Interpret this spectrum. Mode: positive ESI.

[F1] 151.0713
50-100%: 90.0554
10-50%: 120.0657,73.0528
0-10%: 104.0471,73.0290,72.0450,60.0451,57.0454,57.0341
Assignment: Ion formula probably C4H11N2O4+. Elutes at 10 s.
Peak assignments: m/z 57.0341 C3H5O+ (CH6N2O3 lost) | m/z 57.0454 C2H5N2+ (C2H6O4 lost) | m/z 60.0451 C2H6NO+ (C2H5NO3 lost) | m/z 72.0450 C3H6NO+ (CH5NO3 lost) | m/z 73.0290 C3H5O2+ (CH6N2O2 lost) | m/z 90.0554 C3H8NO2+ (CH3NO2 lost)

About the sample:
Source given for the study: environmental samples
Acquired on: Q Exactive HF
Preparation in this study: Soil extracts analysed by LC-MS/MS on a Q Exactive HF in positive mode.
This injection: method: positive mode LC-MS/MS, Q Exactive HF; setting: forest; material: forest soil
Data set: Tuebingen Forest Soil Meta-Metabolome
